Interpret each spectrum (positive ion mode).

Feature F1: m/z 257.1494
- 85.889 / 26
- 119.061 / 35 C7H7N2+ (loss of C5H14O4)
- 140.068 / 41
- 144.926 / 27
- 153.101 / 34
- 161.108 / 143 C10H13N2+ (loss of C2H8O4)
- 165.102 / 101 C9H13N2O+ (loss of C3H8O3)
- 179.117 / 108 C10H15N2O+ (loss of C2H6O3)
- 189.103 / 42 C11H13N2O+ (loss of CH8O3)
- 193.133 / 123 C11H17N2O+ (loss of CH2O2 + H2O)
- 207.112 / 200 C11H15N2O2+ (loss of CH6O2)
- 221.128 / 43 C12H17N2O2+ (loss of 2 H2O)
- 225.124 / 132 C11H17N2O3+ (loss of CH4O)
- 239.140 / 73 C12H19N2O3+ (loss of H2O)
- 241.247 / 33
- 253.141 / 36
- 257.149 / 999 precursor
Assignment: Ion C12H21N2O4+, likely [M+H]+ of C12H20N2O4; structure open. tR 136 s.

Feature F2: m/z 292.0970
- 121.028 / 193 C7H5O2+ (loss of C11H9NO)
- 218.097 / 60 C16H12N+ (loss of C2H2O3)
- 228.080 / 82 C17H10N+ (loss of CH2O2 + H2O)
- 246.092 / 156 C17H12NO+ (loss of CH2O2)
- 256.075 / 255 C18H10NO+ (loss of 2 H2O)
- 274.086 / 999 C18H12NO2+ (loss of H2O)
Assignment: Ion C18H14NO3+, likely [M+H]+ of C18H13NO3; structure open. tR 227 s.

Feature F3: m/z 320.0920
- 232.075 / 101 C16H10NO+ (loss of C3H4O3)
- 246.897 / 55
- 249.080 / 93
- 260.071 / 999 C17H10NO2+ (loss of C2H4O2)
- 277.074 / 788 C17H11NO3+•
- 288.065 / 171 C18H10NO3+ (loss of CH4O)
- 292.097 / 908 C18H14NO3+ (loss of CO)
- 306.076 / 604 C18H12NO4+ (loss of CH2)
- 311.041 / 51
- 320.092 / 834 precursor
Assignment: Ion formula C19H14NO4+; adduct and structure open. tR 242 s.

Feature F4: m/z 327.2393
- 55.018 / 54 C3H3O+
- 55.055 / 25 C4H7+
- 60.056 / 29
- 67.054 / 17 C5H7+
- 69.070 / 96 C5H9+
- 70.065 / 178 C4H8N+
- 72.081 / 37 C4H10N+
- 81.070 / 23 C6H9+
- 83.086 / 57 C6H11+
- 93.070 / 22 C7H9+
- 97.065 / 18 C6H9O+
- 97.076 / 19 C5H9N2+
- 112.087 / 111 C5H10N3+
- 113.071 / 37 C5H9N2O+
- 114.103 / 60 C5H12N3+
- 115.087 / 31 C5H11N2O+
- 116.071 / 24 C5H10NO2+
- 153.127 / 228 C10H17O+ (loss of C6H14N4O2)
- 158.092 / 388 C6H12N3O2+ (loss of C10H19NO)
- 159.076 / 29 C6H11N2O3+ (loss of C10H20N2)
- 170.154 / 31 C10H20NO+ (loss of C6H11N3O2)
- 175.119 / 77 C6H15N4O2+ (loss of C10H16O)
- 224.201 / 44 C14H26NO+ (loss of C2H5N3O2)
- 249.195 / 28 C15H25N2O+ (loss of CH6N2O2)
- 267.207 / 98 C15H27N2O2+ (loss of CH4N2O)
- 268.191 / 141 C15H26NO3+ (loss of CH5N3)
- 310.212 / 212 C16H28N3O3+ (loss of NH3)
- 327.239 / 999 precursor
Assignment: Ion C16H31N4O3+, likely [M+H]+ of C16H30N4O3; structure open. tR 253 s.

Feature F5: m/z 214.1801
- 51.895 / 31
- 56.050 / 61 C3H6N+ (loss of C9H18O2)
- 58.066 / 74 C3H8N+ (loss of C9H16O2)
- 69.070 / 138 C5H9+ (loss of C7H15NO2)
- 83.086 / 73 C6H11+ (loss of C6H13NO2)
- 98.096 / 45 C6H12N+ (loss of C6H12O2)
- 168.174 / 999 C11H22N+ (loss of CH2O2)
- 214.180 / 670 precursor
Assignment: Ion C12H24NO2+, likely [M+H]+ of C12H23NO2; structure open. tR 279 s.

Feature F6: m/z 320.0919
- 232.076 / 112 C16H10NO+ (loss of C3H4O3)
- 249.079 / 117 C16H11NO2+•
- 260.071 / 999 C17H10NO2+ (loss of C2H4O2)
- 277.073 / 878 C17H11NO3+•
- 288.066 / 152 C18H10NO3+ (loss of CH4O)
- 292.097 / 837 C18H14NO3+ (loss of CO)
- 306.076 / 485 C18H12NO4+ (loss of CH2)
- 320.092 / 725 precursor
Assignment: Ion formula C19H14NO4+; adduct and structure open. tR 285 s.

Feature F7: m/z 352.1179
- 114.028 / 34
- 137.060 / 34
- 249.079 / 50
- 260.071 / 166 C17H10NO2+ (loss of C3H8O3)
- 264.102 / 36
- 277.073 / 566 C17H11NO3+•
- 286.250 / 31
- 292.097 / 999 C18H14NO3+ (loss of C2H4O2)
- 292.130 / 53
- 319.083 / 109 C19H13NO4+•
- 320.092 / 251 C19H14NO4+ (loss of CH4O)
- 334.108 / 155 C20H16NO4+ (loss of H2O)
- 352.114 / 34 precursor
Assignment: Ion formula C20H18NO5+; adduct and structure open. tR 305 s.

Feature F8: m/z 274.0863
- 70.065 / 16
- 88.076 / 41
- 105.034 / 15
- 106.086 / 36
- 144.044 / 13
- 145.102 / 12
- 217.088 / 16
- 226.979 / 14
- 246.091 / 382 C17H12NO+ (loss of CO)
- 256.262 / 34
- 274.086 / 999 precursor
Assignment: Ion C18H12NO2+, likely [M+H]+ of C18H11NO2; structure open. tR 311 s.
Candidates for C18H11NO2 [M+H]+, with the chance of each: 2-(1H-indol-3-yl)naphthalene-1,4-dione, O=C1C=C(c2c[nH]c3ccccc23)C(=O)c2ccccc21 (12%) | 1-phenyl-9H-carbazole-3,4-dione, O=C1C=C(c2ccccc2)c2[nH]c3ccccc3c2C1=O (6%) | Quinoline Yellow SS, O=C1c2ccccc2C(=O)C1c1ccc2ccccc2n1 (5%) | O=C1C=C(c2ccccc2)C(=O)c2c1[nH]c1ccccc21 (in silico) (5%) | none of these (72%)

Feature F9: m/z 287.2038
- 55.055 / 221 C4H7+
- 57.070 / 121 C4H9+
- 61.011 / 158 C2H5S+
- 65.006 / 57 CH5OS+
- 67.055 / 103 C5H7+
- 69.070 / 510 C5H9+
- 71.086 / 66 C5H11+
- 75.027 / 41 C3H7S+
- 81.070 / 186 C6H9+
- 83.049 / 76 C5H7O+
- 83.086 / 402 C6H11+
- 89.042 / 41 C4H9S+ (loss of C12H22O2)
- 93.070 / 58 C7H9+ (loss of C9H22O2S)
- 95.086 / 166 C7H11+ (loss of C9H20O2S)
- 97.065 / 50 C6H9O+ (loss of C10H22OS)
- 97.101 / 234 C7H13+ (loss of C9H18O2S)
- 101.060 / 35 C5H9O2+ (loss of C11H22S)
- 105.070 / 37 C8H9+ (loss of C8H22O2S)
- 107.086 / 36 C8H11+ (loss of C8H20O2S)
- 109.101 / 118 C8H13+ (loss of C8H18O2S)
- 111.117 / 71 C8H15+ (loss of C8H16O2S)
- 119.086 / 35 C9H11+ (loss of C7H20O2S)
- 121.101 / 104 C9H13+ (loss of C7H18O2S)
- 123.117 / 76 C9H15+ (loss of C7H16O2S)
- 135.117 / 60 C10H15+ (loss of C6H16O2S)
- 147.117 / 58 C11H15+ (loss of C5H16O2S)
- 259.210 / 80 C15H31OS+ (loss of CO)
- 287.204 / 999 precursor
Assignment: Precursor ion composition C16H31O2S+; no structure assigned. tR 326 s.

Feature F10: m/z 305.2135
- 55.055 / 71 C4H7+
- 57.070 / 85 C4H9+
- 61.011 / 57 C2H5S+
- 67.054 / 68 C5H7+
- 69.070 / 175 C5H9+
- 71.086 / 32
- 73.908 / 32
- 81.070 / 109 C6H9+
- 83.086 / 161 C6H11+
- 93.070 / 63 C7H9+
- 95.086 / 152 C7H11+
- 96.943 / 35
- 97.101 / 186 C7H13+
- 107.086 / 40
- 109.101 / 64 C8H13+ (loss of C8H20O3S)
- 111.117 / 43 C8H15+ (loss of C8H18O3S)
- 119.085 / 79 C9H11+ (loss of C7H22O3S)
- 121.101 / 100 C9H13+ (loss of C7H20O3S)
- 123.117 / 50 C9H15+ (loss of C7H18O3S)
- 135.117 / 79 C10H15+ (loss of C6H18O3S)
- 185.100 / 47
- 197.058 / 35
- 205.194 / 36
- 259.209 / 52 C15H31OS+ (loss of CH2O2)
- 287.204 / 999 C16H31O2S+ (loss of H2O)
- 293.729 / 39
- 305.211 / 87 precursor
Assignment: Ion C16H33O3S+, likely [M+H]+ of C16H32O3S; structure open. tR 327 s.

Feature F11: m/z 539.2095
- 53.938 / 53
- 195.063 / 503 C8H12NaO4+
- 281.099 / 999 C12H18NaO6+
- 295.787 / 71
- 367.136 / 412 C16H24NaO8+ (loss of C8H12O4)
- 370.759 / 71
- 453.175 / 262 C22H29O10+ (loss of C2H7NaO2)
- 539.209 / 369 precursor
Assignment: Ion formula C24H36NaO12+; adduct and structure open. tR 331 s.

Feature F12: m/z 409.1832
- 123.042 / 59 C5H8NaO2+
- 162.811 / 51
- 209.078 / 419 C9H14NaO4+
- 223.094 / 472 C10H16NaO4+ (loss of C9H14O4)
- 272.818 / 49
- 287.891 / 57
- 309.130 / 578 C14H22NaO6+ (loss of C5H8O2)
- 323.145 / 303 C15H24NaO6+ (loss of C4H6O2)
- 327.878 / 60
- 349.946 / 59
- 409.183 / 999 precursor
Assignment: Ion C19H30NaO8+, likely [M+Na]+ of C19H30O8; structure open. tR 337 s.

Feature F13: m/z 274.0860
- 246.091 / 422 C17H12NO+ (loss of CO)
- 274.086 / 999 precursor
Assignment: Ion formula C18H12NO2+; adduct and structure open. tR 339 s.

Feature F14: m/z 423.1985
- 123.041 / 72 C5H8NaO2+
- 223.094 / 999 C10H16NaO4+
- 323.146 / 877 C15H24NaO6+ (loss of C5H8O2)
- 423.199 / 877 precursor
Assignment: Ion formula C20H32NaO8+; adduct and structure open. tR 357 s.

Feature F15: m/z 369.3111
- 55.018 / 181 C3H3O+
- 55.055 / 133 C4H7+
- 57.070 / 115 C4H9+
- 69.070 / 345 C5H9+
- 70.065 / 676 C4H8N+
- 71.086 / 120 C5H11+
- 81.070 / 173 C6H9+
- 83.086 / 385 C6H11+
- 95.086 / 71 C7H11+
- 97.101 / 224 C7H13+
- 98.060 / 139 C5H8NO+
- 107.086 / 105 C8H11+
- 109.101 / 86 C8H13+
- 111.116 / 113 C8H15+
- 115.087 / 751 C5H11N2O+
- 116.070 / 112 C5H10NO2+
- 121.101 / 207 C9H13+
- 135.117 / 141 C10H15+
- 149.132 / 63 C11H17+
- 236.237 / 108 C16H30N+ (loss of C5H11NO3)
- 237.221 / 318 C16H29O+ (loss of C5H12N2O2)
- 256.228 / 200 C15H30NO2+ (loss of C6H11NO)
- 305.294 / 320 C20H37N2+ (loss of CH2O2 + H2O)
- 309.289 / 219 C19H37N2O+ (loss of C2H4O2)
- 333.289 / 655 C21H37N2O+ (loss of 2 H2O)
- 351.301 / 999 C21H39N2O2+ (loss of H2O)
- 352.284 / 171 C21H38NO3+ (loss of NH3)
- 369.310 / 186 precursor
Assignment: Ion formula C21H41N2O3+; adduct and structure open. tR 359 s.

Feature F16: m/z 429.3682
- 84.081 / 220 C5H10N+
- 112.076 / 178 C6H10NO+
- 116.071 / 264 C5H10NO2+
- 129.102 / 999 C6H13N2O+
- 147.113 / 100 C6H15N2O2+
- 329.829 / 66
- 357.323 / 70
- 393.261 / 90
- 429.368 / 428 precursor
Assignment: Ion C24H49N2O4+, likely [M+H]+ of C24H48N2O4; structure open. tR 374 s.
Candidates for C24H48N2O4 [M+H]+, with the chance of each: CCCCCCCCCCCCCCCC(O)CC(=O)NC(CCCCN)C(=O)O (in silico) (17%) | CCCCCCCCCCCCCCCCC(O)CC(=O)NC(CCCN)C(=O)O (in silico) (4%) | none of these (79%)

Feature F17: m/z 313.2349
- 55.055 / 21 C4H7+
- 57.034 / 36 C3H5O+
- 57.070 / 170 C4H9+
- 67.055 / 44 C5H7+
- 69.070 / 40 C5H9+
- 71.050 / 16 C4H7O+
- 71.086 / 131 C5H11+
- 81.070 / 57 C6H9+
- 83.086 / 52 C6H11+
- 85.028 / 17 C4H5O2+
- 85.101 / 88 C6H13+
- 89.060 / 13
- 95.030 / 11
- 95.086 / 80 C7H11+
- 97.101 / 26 C7H13+
- 109.101 / 58 C8H13+
- 111.116 / 17 C8H15+
- 123.117 / 34 C9H15+ (loss of C7H19NaO4)
- 179.142 / 11
- 182.111 / 10
- 205.167 / 11
- 257.246 / 10
- 282.725 / 11
- 313.235 / 999 precursor
Assignment: Ion C16H34NaO4+, likely [M+Na]+ of C16H34O4; structure open. This ion alone may not settle the call. tR 379 s.

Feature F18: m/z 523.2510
- 123.041 / 61 C5H8NaO2+
- 223.094 / 674 C10H16NaO4+
- 323.146 / 999 C15H24NaO6+
- 423.199 / 326 C20H32NaO8+ (loss of C5H8O2)
- 523.251 / 474 precursor
Assignment: Ion C25H40NaO10+, likely [M+Na]+ of C25H40O10; structure open. tR 390 s.
Candidates for C25H40O10 [M+Na]+, with the chance of each: CCC1CC(=O)OC(CC)CC(=O)OC(CC)CC(=O)OC(CC)CC(=O)OC(CC)CC(=O)O1 (24%) | CC1OC(=O)C(C)C(C)OC(=O)C(C)C(C)OC(=O)C(C)C(C)OC(=O)C(C)C(C)OC(=O)C1C (in silico) (5%) | CCCC1OC(=O)C(CCC)OC(=O)C(CCC)OC(=O)C(CCC)OC(=O)C(CCC)OC1=O (in silico) (3%) | none of these (68%)

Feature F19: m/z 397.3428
- 55.018 / 37
- 57.070 / 41 C4H9+
- 69.070 / 36
- 70.065 / 172 C4H8N+
- 81.070 / 42 C6H9+
- 83.086 / 73 C6H11+
- 95.085 / 50 C7H11+
- 97.101 / 62 C7H13+
- 115.086 / 184 C5H11N2O+
- 119.085 / 999 C9H11+
- 121.101 / 30
- 265.253 / 50 C18H33O+ (loss of C5H12N2O2)
- 333.327 / 65 C22H41N2+ (loss of CH2O2 + H2O)
- 337.322 / 48 C21H41N2O+ (loss of C2H4O2)
- 361.321 / 167 C23H41N2O+ (loss of 2 H2O)
- 379.332 / 261 C23H43N2O2+ (loss of H2O)
Assignment: Ion C23H45N2O3+, likely [M+H]+ of C23H44N2O3; structure open. tR 397 s.

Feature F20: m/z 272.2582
- 55.055 / 323 C4H7+
- 57.070 / 569 C4H9+
- 67.055 / 129 C5H7+
- 69.070 / 852 C5H9+
- 71.086 / 333 C5H11+
- 81.070 / 443 C6H9+ (loss of C10H25NO2)
- 83.086 / 953 C6H11+ (loss of C10H23NO2)
- 85.101 / 131 C6H13+ (loss of C10H21NO2)
- 93.070 / 201 C7H9+ (loss of C9H25NO2)
- 95.085 / 353 C7H11+ (loss of C9H23NO2)
- 97.065 / 220 C6H9O+ (loss of C10H25NO)
- 97.101 / 734 C7H13+ (loss of C9H21NO2)
- 100.076 / 254 C5H10NO+ (loss of C11H24O)
- 107.085 / 236 C8H11+ (loss of C8H23NO2)
- 109.101 / 279 C8H13+ (loss of C8H21NO2)
- 111.080 / 288 C7H11O+ (loss of C9H23NO)
- 111.117 / 243 C8H15+ (loss of C8H19NO2)
- 114.091 / 247 C6H12NO+ (loss of C10H22O)
- 121.101 / 339 C9H13+ (loss of C7H21NO2)
- 123.117 / 160 C9H15+ (loss of C7H19NO2)
- 125.096 / 170 C8H13O+ (loss of C8H21NO)
- 135.117 / 421 C10H15+ (loss of C6H19NO2)
- 139.112 / 128 C9H15O+ (loss of C7H19NO)
- 149.132 / 327 C11H17+ (loss of C5H17NO2)
- 163.148 / 188
- 219.211 / 542 C16H27+ (loss of 2 H2O + NH3)
- 237.221 / 444 C16H29O+ (loss of H2O + NH3)
- 254.248 / 999 C16H32NO+ (loss of H2O)
Assignment: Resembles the [M+H]+ spectrum of 16-hydroxypalmitic acid (O=C(O)CCCCCCCCCCCCCCCO, m/z 273.2424); the precursor differs by +HN -O. (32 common, 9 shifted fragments) Likely C16H33NO2, observed as [M+H]+. Most simply O replaced by NH (such as acid to amide), position undetermined. tR 401 s.

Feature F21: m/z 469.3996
- 69.070 / 45 C5H9+
- 70.065 / 144 C4H8N+
- 83.049 / 59 C5H7O+
- 84.007 / 45
- 84.081 / 263 C5H10N+
- 116.070 / 290 C5H10NO2+
- 129.102 / 999 C6H13N2O+
- 147.113 / 150 C6H15N2O2+
- 153.837 / 50
- 469.400 / 392 precursor
Assignment: C27H53N2O4+ fits the precursor and fragments; [M+H]+ of C27H52N2O4. Structure not assigned. tR 405 s.

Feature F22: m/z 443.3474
- 70.065 / 135 C4H8N+
- 95.085 / 33 C7H11+
- 97.101 / 31 C7H13+
- 98.060 / 999 C5H8NO+
- 115.087 / 162 C5H11N2O+
- 116.070 / 46 C5H10NO2+
- 143.081 / 141 C6H11N2O2+
- 161.092 / 571 C6H13N2O3+
- 407.328 / 52
- 421.745 / 34
- 425.337 / 68
Assignment: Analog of FA 18:1 amide of aminoadipate; mass difference +17.0265, +H3N. 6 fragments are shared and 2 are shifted. Ion formula C24H47N2O5+. Likely change: ammonia added, most simply the ammonium adduct of the same compound. The scaffold is a hypothesis. tR 412 s.

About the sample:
Source given for the study: environmental samples
Mass spectrometer: Q Exactive
Preparation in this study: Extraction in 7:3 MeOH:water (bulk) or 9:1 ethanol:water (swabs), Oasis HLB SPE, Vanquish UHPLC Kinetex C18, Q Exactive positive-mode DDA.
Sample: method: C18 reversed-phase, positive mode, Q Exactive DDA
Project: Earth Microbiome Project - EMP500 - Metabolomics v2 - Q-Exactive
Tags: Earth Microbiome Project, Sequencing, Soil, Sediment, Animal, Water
